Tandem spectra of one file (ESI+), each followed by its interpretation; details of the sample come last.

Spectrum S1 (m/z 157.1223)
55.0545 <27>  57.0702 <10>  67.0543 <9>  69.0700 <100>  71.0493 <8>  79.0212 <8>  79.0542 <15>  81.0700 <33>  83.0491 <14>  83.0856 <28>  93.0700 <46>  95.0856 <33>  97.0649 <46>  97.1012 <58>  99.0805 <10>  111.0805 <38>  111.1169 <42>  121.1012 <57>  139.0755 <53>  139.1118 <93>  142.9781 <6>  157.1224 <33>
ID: Ion C9H17O2+, likely [M+H]+ of C9H16O2; structure open. Class: Lactones. Retention time: 131 s.
Annotated peaks: m/z 55.0545 C4H7+ | m/z 57.0702 C4H9+ | m/z 67.0543 C5H7+ (C4H10O2 lost) | m/z 69.0700 C5H9+ (C4H8O2 lost) | m/z 71.0493 C4H7O+ (C5H10O lost) | m/z 79.0542 C6H7+ (C3H10O2 lost) | m/z 81.0700 C6H9+ (C3H8O2 lost) | m/z 83.0491 C5H7O+ (C4H10O lost) | m/z 83.0856 C6H11+ (C3H6O2 lost) | m/z 93.0700 C7H9+ (C2H8O2 lost) | m/z 95.0856 C7H11+ (C2H6O2 lost) | m/z 97.0649 C6H9O+ (C3H8O lost) | m/z 97.1012 C7H13+ (C2H4O2 lost) | m/z 99.0805 C6H11O+ (C3H6O lost) | m/z 111.0805 C7H11O+ (C2H6O lost) | m/z 111.1169 C8H15+ (CH2O2 lost) | m/z 121.1012 C9H13+ (2 H2O lost) | m/z 139.1118 C9H15O+ (H2O lost) | m/z 157.1224 C9H17O2+ (precursor)
Ranked candidates for C9H16O2 [M+H]+: Hept-trans-2-en-1-yl acetate, CCCCC=CCOC(C)=O 0.03 | hex-2-en-1-yl propanoate, CCCC=CCOC(=O)CC 0.03 | Delta-nonalactone, CCCCC1CCCC(=O)O1 0.03 | Allyl hexanoate, C=CCOC(=O)CCCCC 0.03 | something else 0.88

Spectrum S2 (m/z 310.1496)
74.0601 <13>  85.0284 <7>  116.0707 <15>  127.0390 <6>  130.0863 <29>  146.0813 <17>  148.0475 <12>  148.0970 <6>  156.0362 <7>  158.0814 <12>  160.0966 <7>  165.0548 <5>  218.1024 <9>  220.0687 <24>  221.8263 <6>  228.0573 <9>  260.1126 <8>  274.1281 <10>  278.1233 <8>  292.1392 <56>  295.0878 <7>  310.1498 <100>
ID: Ion C12H24NO8+, likely [M+H]+ of C12H23NO8; structure open. Class: Organooxygen compounds. Retention time: 137 s.
Annotated peaks: m/z 74.0601 C3H8NO+ | m/z 85.0284 C4H5O2+ | m/z 116.0707 C5H10NO2+ | m/z 127.0390 C6H7O3+ | m/z 130.0863 C6H12NO2+ | m/z 146.0813 C6H12NO3+ | m/z 148.0970 C6H14NO3+ | m/z 158.0814 C7H12NO3+ | m/z 160.0966 C7H14NO3+ | m/z 165.0548 C9H9O3+ | m/z 218.1024 C9H16NO5+ (C3H8O3 lost) | m/z 260.1126 C11H18NO6+ (CH6O2 lost) | m/z 274.1281 C12H20NO6+ (2 H2O lost) | m/z 278.1233 C11H20NO7+ (CH4O lost) | m/z 292.1392 C12H22NO7+ (H2O lost) | m/z 310.1498 C12H24NO8+ (precursor)

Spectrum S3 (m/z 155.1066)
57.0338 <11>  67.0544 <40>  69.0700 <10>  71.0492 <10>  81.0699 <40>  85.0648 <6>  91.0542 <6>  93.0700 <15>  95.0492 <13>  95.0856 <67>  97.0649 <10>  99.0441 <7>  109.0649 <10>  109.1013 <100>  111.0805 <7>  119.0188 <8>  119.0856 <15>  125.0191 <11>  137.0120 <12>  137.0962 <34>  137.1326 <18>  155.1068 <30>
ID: The ion is C9H15O2+. Retention time: 138 s.
Annotated peaks: m/z 57.0338 C3H5O+ (C6H10O lost) | m/z 67.0544 C5H7+ (C4H8O2 lost) | m/z 69.0700 C5H9+ (C4H6O2 lost) | m/z 71.0492 C4H7O+ (C5H8O lost) | m/z 81.0699 C6H9+ (C3H6O2 lost) | m/z 85.0648 C5H9O+ (C4H6O lost) | m/z 91.0542 C7H7+ (C2H8O2 lost) | m/z 93.0700 C7H9+ (C2H6O2 lost) | m/z 95.0492 C6H7O+ (C3H8O lost) | m/z 95.0856 C7H11+ (C2H4O2 lost) | m/z 97.0649 C6H9O+ (C3H6O lost) | m/z 99.0441 C5H7O2+ (C4H8 lost) | m/z 109.0649 C7H9O+ (C2H6O lost) | m/z 109.1013 C8H13+ (CH2O2 lost) | m/z 111.0805 C7H11O+ (C2H4O lost) | m/z 119.0856 C9H11+ (2 H2O lost) | m/z 137.0962 C9H13O+ (H2O lost) | m/z 155.1068 C9H15O2+ (precursor)

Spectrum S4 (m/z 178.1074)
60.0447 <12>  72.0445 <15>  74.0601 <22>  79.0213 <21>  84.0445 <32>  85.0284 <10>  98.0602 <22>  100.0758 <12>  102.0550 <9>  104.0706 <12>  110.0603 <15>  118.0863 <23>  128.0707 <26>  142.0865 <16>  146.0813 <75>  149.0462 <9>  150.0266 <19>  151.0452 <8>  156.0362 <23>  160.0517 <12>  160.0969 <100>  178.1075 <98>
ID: Ion C7H16NO4+, likely [M+H]+ of C7H15NO4; structure open. Class: Organooxygen compounds. Retention time: 138 s.
Annotated peaks: m/z 60.0447 C2H6NO+ | m/z 72.0445 C3H6NO+ | m/z 74.0601 C3H8NO+ | m/z 84.0445 C4H6NO+ (C3H10O3 lost) | m/z 85.0284 C4H5O2+ (C3H11NO2 lost) | m/z 98.0602 C5H8NO+ (C2H8O3 lost) | m/z 100.0758 C5H10NO+ (C2H6O3 lost) | m/z 102.0550 C4H8NO2+ (C3H8O2 lost) | m/z 104.0706 C4H10NO2+ (C3H6O2 lost) | m/z 110.0603 C6H8NO+ (CH8O3 lost) | m/z 118.0863 C5H12NO2+ (C2H4O2 lost) | m/z 128.0707 C6H10NO2+ (CH6O2 lost) | m/z 142.0865 C7H12NO2+ (2 H2O lost) | m/z 146.0813 C6H12NO3+ (CH4O lost) | m/z 160.0969 C7H14NO3+ (H2O lost) | m/z 178.1075 C7H16NO4+ (precursor)

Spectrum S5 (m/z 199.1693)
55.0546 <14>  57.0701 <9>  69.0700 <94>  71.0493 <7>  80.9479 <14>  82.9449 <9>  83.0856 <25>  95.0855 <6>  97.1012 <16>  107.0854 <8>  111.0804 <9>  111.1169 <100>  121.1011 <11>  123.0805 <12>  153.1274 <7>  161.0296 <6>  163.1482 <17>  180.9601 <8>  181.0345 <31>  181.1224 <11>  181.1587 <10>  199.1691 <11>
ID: The ion is C12H23O2+. Retention time: 140 s.
Annotated peaks: m/z 55.0546 C4H7+ | m/z 57.0701 C4H9+ | m/z 69.0700 C5H9+ | m/z 71.0493 C4H7O+ | m/z 83.0856 C6H11+ | m/z 95.0855 C7H11+ | m/z 97.1012 C7H13+ | m/z 107.0854 C8H11+ (C4H12O2 lost) | m/z 111.0804 C7H11O+ (C5H12O lost) | m/z 111.1169 C8H15+ (C4H8O2 lost) | m/z 121.1011 C9H13+ (C3H10O2 lost) | m/z 153.1274 C10H17O+ (C2H6O lost) | m/z 163.1482 C12H19+ (2 H2O lost) | m/z 181.1587 C12H21O+ (H2O lost) | m/z 199.1691 C12H23O2+ (precursor)

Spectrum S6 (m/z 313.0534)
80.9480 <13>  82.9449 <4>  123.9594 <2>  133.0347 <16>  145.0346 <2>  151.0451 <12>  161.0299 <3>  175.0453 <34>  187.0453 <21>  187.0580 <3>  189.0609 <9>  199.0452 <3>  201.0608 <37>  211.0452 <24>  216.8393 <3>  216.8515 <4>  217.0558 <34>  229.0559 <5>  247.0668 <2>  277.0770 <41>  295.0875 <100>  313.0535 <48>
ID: Unknown. Retention time: 142 s.

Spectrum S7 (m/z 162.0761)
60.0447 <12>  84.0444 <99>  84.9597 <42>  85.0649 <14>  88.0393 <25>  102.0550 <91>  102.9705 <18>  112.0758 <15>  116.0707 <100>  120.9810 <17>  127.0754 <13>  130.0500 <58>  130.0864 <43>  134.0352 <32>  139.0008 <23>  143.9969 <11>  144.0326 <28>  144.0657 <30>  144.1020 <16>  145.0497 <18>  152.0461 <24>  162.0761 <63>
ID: Unassigned. Retention time: 143 s.

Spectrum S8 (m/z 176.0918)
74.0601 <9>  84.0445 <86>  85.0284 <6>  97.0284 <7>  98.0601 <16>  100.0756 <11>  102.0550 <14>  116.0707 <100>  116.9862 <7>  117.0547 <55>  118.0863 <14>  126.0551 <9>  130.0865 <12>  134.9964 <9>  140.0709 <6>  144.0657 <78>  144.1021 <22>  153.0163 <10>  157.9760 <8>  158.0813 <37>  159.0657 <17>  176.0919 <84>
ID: Ion C7H14NO4+, likely [M+H]+ of C7H13NO4; structure open. Class: Carboxylic acids and derivatives. Retention time: 144 s.
Annotated peaks: m/z 74.0601 C3H8NO+ | m/z 84.0445 C4H6NO+ (C3H8O3 lost) | m/z 85.0284 C4H5O2+ (C3H9NO2 lost) | m/z 97.0284 C5H5O2+ (C2H9NO2 lost) | m/z 98.0601 C5H8NO+ (C2H6O3 lost) | m/z 100.0756 C5H10NO+ (C2H4O3 lost) | m/z 102.0550 C4H8NO2+ (C3H6O2 lost) | m/z 116.0707 C5H10NO2+ (C2H4O2 lost) | m/z 117.0547 C5H9O3+ (C2H5NO lost) | m/z 118.0863 C5H12NO2+ (C2H2O2 lost) | m/z 126.0551 C6H8NO2+ (CH6O2 lost) | m/z 130.0865 C6H12NO2+ (CH2O2 lost) | m/z 140.0709 C7H10NO2+ (2 H2O lost) | m/z 144.0657 C6H10NO3+ (CH4O lost) | m/z 158.0813 C7H12NO3+ (H2O lost) | m/z 159.0657 C7H11O4+ (NH3 lost) | m/z 176.0919 C7H14NO4+ (precursor)

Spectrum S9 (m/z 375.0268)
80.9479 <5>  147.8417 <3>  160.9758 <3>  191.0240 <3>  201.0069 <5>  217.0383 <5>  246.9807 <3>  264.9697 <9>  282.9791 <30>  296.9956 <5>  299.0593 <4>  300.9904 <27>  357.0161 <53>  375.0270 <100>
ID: Unassigned. Retention time: 146 s.

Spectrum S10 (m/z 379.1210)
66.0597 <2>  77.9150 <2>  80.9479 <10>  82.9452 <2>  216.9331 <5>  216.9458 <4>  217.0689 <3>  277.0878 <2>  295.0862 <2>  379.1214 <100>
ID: Unassigned. Retention time: 149 s.

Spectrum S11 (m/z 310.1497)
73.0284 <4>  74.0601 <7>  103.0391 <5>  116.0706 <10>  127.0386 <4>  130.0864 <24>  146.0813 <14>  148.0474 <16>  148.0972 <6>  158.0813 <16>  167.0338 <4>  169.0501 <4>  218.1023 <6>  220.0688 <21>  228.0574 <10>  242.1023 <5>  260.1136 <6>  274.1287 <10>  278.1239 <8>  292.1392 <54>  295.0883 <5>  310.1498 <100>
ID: Ion C12H24NO8+, likely [M+H]+ of C12H23NO8; structure open. Class: Organooxygen compounds. Retention time: 157 s.
Annotated peaks: m/z 73.0284 C3H5O2+ | m/z 74.0601 C3H8NO+ | m/z 103.0391 C4H7O3+ | m/z 116.0706 C5H10NO2+ | m/z 127.0386 C6H7O3+ | m/z 130.0864 C6H12NO2+ | m/z 146.0813 C6H12NO3+ | m/z 148.0972 C6H14NO3+ | m/z 158.0813 C7H12NO3+ | m/z 167.0338 C8H7O4+ | m/z 169.0501 C8H9O4+ | m/z 218.1023 C9H16NO5+ (C3H8O3 lost) | m/z 242.1023 C11H16NO5+ (CH8O3 lost) | m/z 260.1136 C11H18NO6+ (CH6O2 lost) | m/z 274.1287 C12H20NO6+ (2 H2O lost) | m/z 278.1239 C11H20NO7+ (CH4O lost) | m/z 292.1392 C12H22NO7+ (H2O lost) | m/z 310.1498 C12H24NO8+ (precursor)

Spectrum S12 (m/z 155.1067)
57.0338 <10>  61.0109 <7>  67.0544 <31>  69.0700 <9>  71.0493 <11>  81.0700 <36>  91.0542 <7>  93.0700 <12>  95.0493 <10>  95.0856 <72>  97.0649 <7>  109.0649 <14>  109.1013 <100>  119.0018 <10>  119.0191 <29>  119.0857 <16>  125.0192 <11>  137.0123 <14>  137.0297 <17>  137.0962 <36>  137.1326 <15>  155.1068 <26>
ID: The ion is C9H15O2+. Retention time: 159 s.
Annotated peaks: m/z 57.0338 C3H5O+ (C6H10O lost) | m/z 67.0544 C5H7+ (C4H8O2 lost) | m/z 69.0700 C5H9+ (C4H6O2 lost) | m/z 71.0493 C4H7O+ (C5H8O lost) | m/z 81.0700 C6H9+ (C3H6O2 lost) | m/z 91.0542 C7H7+ (C2H8O2 lost) | m/z 93.0700 C7H9+ (C2H6O2 lost) | m/z 95.0493 C6H7O+ (C3H8O lost) | m/z 95.0856 C7H11+ (C2H4O2 lost) | m/z 97.0649 C6H9O+ (C3H6O lost) | m/z 109.0649 C7H9O+ (C2H6O lost) | m/z 109.1013 C8H13+ (CH2O2 lost) | m/z 119.0857 C9H11+ (2 H2O lost) | m/z 137.0962 C9H13O+ (H2O lost) | m/z 155.1068 C9H15O2+ (precursor)

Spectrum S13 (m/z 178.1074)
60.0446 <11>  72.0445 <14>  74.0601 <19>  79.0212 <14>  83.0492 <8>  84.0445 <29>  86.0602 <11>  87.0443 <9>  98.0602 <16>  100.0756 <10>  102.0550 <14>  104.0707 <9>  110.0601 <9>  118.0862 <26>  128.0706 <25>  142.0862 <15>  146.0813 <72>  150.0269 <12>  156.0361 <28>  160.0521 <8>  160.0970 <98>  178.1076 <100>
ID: Ion C7H16NO4+, likely [M+H]+ of C7H15NO4; structure open. Class: Organooxygen compounds. Retention time: 160 s.
Annotated peaks: m/z 60.0446 C2H6NO+ | m/z 72.0445 C3H6NO+ | m/z 74.0601 C3H8NO+ | m/z 83.0492 C5H7O+ (C2H9NO3 lost) | m/z 84.0445 C4H6NO+ (C3H10O3 lost) | m/z 86.0602 C4H8NO+ (C3H8O3 lost) | m/z 87.0443 C4H7O2+ (C3H9NO2 lost) | m/z 98.0602 C5H8NO+ (C2H8O3 lost) | m/z 100.0756 C5H10NO+ (C2H6O3 lost) | m/z 102.0550 C4H8NO2+ (C3H8O2 lost) | m/z 104.0707 C4H10NO2+ (C3H6O2 lost) | m/z 110.0601 C6H8NO+ (CH8O3 lost) | m/z 118.0862 C5H12NO2+ (C2H4O2 lost) | m/z 128.0706 C6H10NO2+ (CH6O2 lost) | m/z 142.0862 C7H12NO2+ (2 H2O lost) | m/z 146.0813 C6H12NO3+ (CH4O lost) | m/z 160.0970 C7H14NO3+ (H2O lost) | m/z 178.1076 C7H16NO4+ (precursor)

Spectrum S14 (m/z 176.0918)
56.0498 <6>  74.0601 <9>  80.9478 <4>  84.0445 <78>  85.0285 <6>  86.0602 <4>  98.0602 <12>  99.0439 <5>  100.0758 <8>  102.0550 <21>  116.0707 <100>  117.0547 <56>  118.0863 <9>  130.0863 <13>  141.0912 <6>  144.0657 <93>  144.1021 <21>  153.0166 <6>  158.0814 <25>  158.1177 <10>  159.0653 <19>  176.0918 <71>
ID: Level 3: related to the [M+H]+ ion of Glutamic acid gamma methyl ester, COC(=O)CCC(N)C(=O)O, with +CH2 (+14.0157 Da). Ion C7H14NO4+, neutral C7H13NO4. The scaffold is a hypothesis. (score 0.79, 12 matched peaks). Retention time: 166 s.
Annotated peaks: m/z 56.0498 C3H6N+ | m/z 84.0445 C4H6NO+ (C3H8O3 lost) | m/z 85.0285 C4H5O2+ (C3H9NO2 lost) | m/z 98.0602 C5H8NO+ (C2H6O3 lost) | m/z 99.0439 C5H7O2+ (C2H7NO2 lost) | m/z 102.0550 C4H8NO2+ (C3H6O2 lost) | m/z 116.0707 C5H10NO2+ (C2H4O2 lost) | m/z 117.0547 C5H9O3+ (C2H5NO lost) | m/z 130.0863 C6H12NO2+ (CH2O2 lost) | m/z 144.0657 C6H10NO3+ (CH4O lost) | m/z 158.0814 C7H12NO3+ (H2O lost) | m/z 159.0653 C7H11O4+ (NH3 lost) | m/z 176.0918 C7H14NO4+ (precursor)

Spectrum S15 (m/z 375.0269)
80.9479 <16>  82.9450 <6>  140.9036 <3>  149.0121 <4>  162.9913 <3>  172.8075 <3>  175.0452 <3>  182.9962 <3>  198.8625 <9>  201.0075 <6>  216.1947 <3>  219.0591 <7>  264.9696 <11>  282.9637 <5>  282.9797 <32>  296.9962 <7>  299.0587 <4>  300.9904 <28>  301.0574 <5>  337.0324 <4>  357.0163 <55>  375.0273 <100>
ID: No confident match or formula. Retention time: 170 s.

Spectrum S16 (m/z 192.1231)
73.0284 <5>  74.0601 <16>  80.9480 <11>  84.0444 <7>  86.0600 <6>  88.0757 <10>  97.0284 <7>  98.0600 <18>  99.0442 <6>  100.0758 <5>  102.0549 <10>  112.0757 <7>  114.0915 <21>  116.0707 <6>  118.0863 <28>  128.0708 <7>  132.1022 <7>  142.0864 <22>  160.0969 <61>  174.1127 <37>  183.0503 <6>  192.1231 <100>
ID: Ion C8H18NO4+, likely [M+H]+ of C8H17NO4; structure open. Retention time: 178 s.
Annotated peaks: m/z 73.0284 C3H5O2+ | m/z 74.0601 C3H8NO+ | m/z 84.0444 C4H6NO+ | m/z 86.0600 C4H8NO+ | m/z 88.0757 C4H10NO+ | m/z 97.0284 C5H5O2+ (C3H13NO2 lost) | m/z 98.0600 C5H8NO+ (C3H10O3 lost) | m/z 99.0442 C5H7O2+ (C3H11NO2 lost) | m/z 100.0758 C5H10NO+ (C3H8O3 lost) | m/z 102.0549 C4H8NO2+ (C4H10O2 lost) | m/z 112.0757 C6H10NO+ (C2H8O3 lost) | m/z 114.0915 C6H12NO+ (C2H6O3 lost) | m/z 116.0707 C5H10NO2+ (C3H8O2 lost) | m/z 118.0863 C5H12NO2+ (C3H6O2 lost) | m/z 128.0708 C6H10NO2+ (C2H8O2 lost) | m/z 132.1022 C6H14NO2+ (C2H4O2 lost) | m/z 142.0864 C7H12NO2+ (CH6O2 lost) | m/z 160.0969 C7H14NO3+ (CH4O lost) | m/z 174.1127 C8H16NO3+ (H2O lost) | m/z 192.1231 C8H18NO4+ (precursor)

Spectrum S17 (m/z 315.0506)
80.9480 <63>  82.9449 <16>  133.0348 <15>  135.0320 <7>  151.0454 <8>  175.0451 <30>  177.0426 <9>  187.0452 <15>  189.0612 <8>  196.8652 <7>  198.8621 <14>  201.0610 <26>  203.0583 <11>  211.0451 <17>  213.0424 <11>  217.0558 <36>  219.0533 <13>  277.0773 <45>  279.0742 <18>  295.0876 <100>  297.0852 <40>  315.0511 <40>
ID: Unknown. Retention time: 185 s.

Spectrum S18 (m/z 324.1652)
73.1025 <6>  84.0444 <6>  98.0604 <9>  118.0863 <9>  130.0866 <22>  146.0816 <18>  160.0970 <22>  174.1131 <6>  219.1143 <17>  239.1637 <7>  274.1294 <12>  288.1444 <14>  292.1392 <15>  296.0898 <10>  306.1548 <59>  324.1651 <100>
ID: Ion C13H26NO8+, likely [M+H]+ of C13H25NO8; structure open. Retention time: 188 s.
Annotated peaks: m/z 84.0444 C4H6NO+ | m/z 98.0604 C5H8NO+ | m/z 118.0863 C5H12NO2+ | m/z 130.0866 C6H12NO2+ | m/z 146.0816 C6H12NO3+ | m/z 160.0970 C7H14NO3+ | m/z 174.1131 C8H16NO3+ | m/z 274.1294 C12H20NO6+ (CH6O2 lost) | m/z 288.1444 C13H22NO6+ (2 H2O lost) | m/z 292.1392 C12H22NO7+ (CH4O lost) | m/z 306.1548 C13H24NO7+ (H2O lost) | m/z 324.1651 C13H26NO8+ (precursor)

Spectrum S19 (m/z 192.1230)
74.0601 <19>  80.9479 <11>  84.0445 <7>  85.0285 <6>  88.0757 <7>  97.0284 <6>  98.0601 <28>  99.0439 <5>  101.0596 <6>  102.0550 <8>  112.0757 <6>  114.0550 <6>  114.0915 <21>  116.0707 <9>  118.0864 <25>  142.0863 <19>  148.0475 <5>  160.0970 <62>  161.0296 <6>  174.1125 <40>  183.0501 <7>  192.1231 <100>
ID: Ion C8H18NO4+, likely [M+H]+ of C8H17NO4; structure open. Retention time: 201 s.
Annotated peaks: m/z 74.0601 C3H8NO+ | m/z 84.0445 C4H6NO+ | m/z 85.0285 C4H5O2+ | m/z 88.0757 C4H10NO+ | m/z 97.0284 C5H5O2+ (C3H13NO2 lost) | m/z 98.0601 C5H8NO+ (C3H10O3 lost) | m/z 99.0439 C5H7O2+ (C3H11NO2 lost) | m/z 101.0596 C5H9O2+ (C3H9NO2 lost) | m/z 102.0550 C4H8NO2+ (C4H10O2 lost) | m/z 112.0757 C6H10NO+ (C2H8O3 lost) | m/z 114.0550 C5H8NO2+ (C3H10O2 lost) | m/z 114.0915 C6H12NO+ (C2H6O3 lost) | m/z 116.0707 C5H10NO2+ (C3H8O2 lost) | m/z 118.0864 C5H12NO2+ (C3H6O2 lost) | m/z 142.0863 C7H12NO2+ (CH6O2 lost) | m/z 160.0970 C7H14NO3+ (CH4O lost) | m/z 174.1125 C8H16NO3+ (H2O lost) | m/z 192.1231 C8H18NO4+ (precursor)

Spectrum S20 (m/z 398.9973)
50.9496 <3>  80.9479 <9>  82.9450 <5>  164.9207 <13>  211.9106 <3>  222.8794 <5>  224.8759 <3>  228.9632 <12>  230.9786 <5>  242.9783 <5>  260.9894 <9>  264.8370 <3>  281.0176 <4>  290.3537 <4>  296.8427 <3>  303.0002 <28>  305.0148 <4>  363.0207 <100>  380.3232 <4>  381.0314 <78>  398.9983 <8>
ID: Not annotated. Retention time: 204 s.

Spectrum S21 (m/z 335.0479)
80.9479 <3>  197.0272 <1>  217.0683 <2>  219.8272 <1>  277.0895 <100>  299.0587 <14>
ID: Unassigned. Retention time: 205 s.

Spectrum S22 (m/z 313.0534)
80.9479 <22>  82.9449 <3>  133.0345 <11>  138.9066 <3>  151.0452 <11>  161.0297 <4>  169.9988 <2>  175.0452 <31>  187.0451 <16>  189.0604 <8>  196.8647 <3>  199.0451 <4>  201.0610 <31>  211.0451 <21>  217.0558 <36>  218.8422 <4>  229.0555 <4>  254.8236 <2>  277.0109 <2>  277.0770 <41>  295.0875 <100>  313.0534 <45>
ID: No confident match or formula. Retention time: 206 s.

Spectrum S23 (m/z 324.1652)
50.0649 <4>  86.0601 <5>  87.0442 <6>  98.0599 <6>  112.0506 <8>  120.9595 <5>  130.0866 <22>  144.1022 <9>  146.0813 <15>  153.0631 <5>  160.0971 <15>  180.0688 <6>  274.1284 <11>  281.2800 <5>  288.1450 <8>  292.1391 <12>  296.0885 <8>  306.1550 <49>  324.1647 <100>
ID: Ion C13H26NO8+, likely [M+H]+ of C13H25NO8; structure open. Retention time: 210 s.
Annotated peaks: m/z 86.0601 C4H8NO+ | m/z 87.0442 C4H7O2+ | m/z 98.0599 C5H8NO+ | m/z 130.0866 C6H12NO2+ | m/z 144.1022 C7H14NO2+ | m/z 146.0813 C6H12NO3+ | m/z 160.0971 C7H14NO3+ | m/z 274.1284 C12H20NO6+ (CH6O2 lost) | m/z 288.1450 C13H22NO6+ (2 H2O lost) | m/z 292.1391 C12H22NO7+ (CH4O lost) | m/z 306.1550 C13H24NO7+ (H2O lost) | m/z 324.1647 C13H26NO8+ (precursor)

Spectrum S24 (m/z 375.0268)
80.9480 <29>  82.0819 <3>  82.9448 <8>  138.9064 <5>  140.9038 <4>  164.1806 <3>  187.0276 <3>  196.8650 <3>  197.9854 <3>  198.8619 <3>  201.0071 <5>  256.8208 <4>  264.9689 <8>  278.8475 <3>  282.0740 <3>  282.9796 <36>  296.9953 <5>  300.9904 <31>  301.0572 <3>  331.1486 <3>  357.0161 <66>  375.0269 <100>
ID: Not annotated. Retention time: 220 s.

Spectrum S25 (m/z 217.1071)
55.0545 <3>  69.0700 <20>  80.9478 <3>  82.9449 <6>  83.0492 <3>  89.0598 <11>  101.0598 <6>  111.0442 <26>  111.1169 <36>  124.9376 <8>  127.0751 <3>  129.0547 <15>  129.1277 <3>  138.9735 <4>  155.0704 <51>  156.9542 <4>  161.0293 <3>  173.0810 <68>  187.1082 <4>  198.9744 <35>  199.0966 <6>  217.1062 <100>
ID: Ion C10H17O5+, likely [M+H]+ of C10H16O5; structure open. Retention time: 247 s.
Annotated peaks: m/z 55.0545 C4H7+ | m/z 69.0700 C5H9+ | m/z 83.0492 C5H7O+ | m/z 89.0598 C4H9O2+ | m/z 101.0598 C5H9O2+ | m/z 111.0442 C6H7O2+ | m/z 111.1169 C8H15+ | m/z 129.0547 C6H9O3+ (C4H8O2 lost) | m/z 129.1277 C8H17O+ (C2O4 lost) | m/z 155.0704 C8H11O3+ (C2H6O2 lost) | m/z 173.0810 C8H13O4+ (C2H4O lost) | m/z 199.0966 C10H15O4+ (H2O lost) | m/z 217.1062 C10H17O5+ (precursor)
Ranked candidates: Lactone G (AA-DEG), O=C1CCCCC(=O)OCCOCCO1 as [M+H]+ 0.32 | bis(2-hydroxyethyl) hexanedioate, O=C(CCCCC(=O)OCCO)OCCO as [M+H-H2O]+ 0.08 | something else 0.60

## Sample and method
Source given for the study: environmental samples
Run details: extract: PPL solid-phase extraction; method: laboratory 24; material: algae extract 45% in marine DOM
Study: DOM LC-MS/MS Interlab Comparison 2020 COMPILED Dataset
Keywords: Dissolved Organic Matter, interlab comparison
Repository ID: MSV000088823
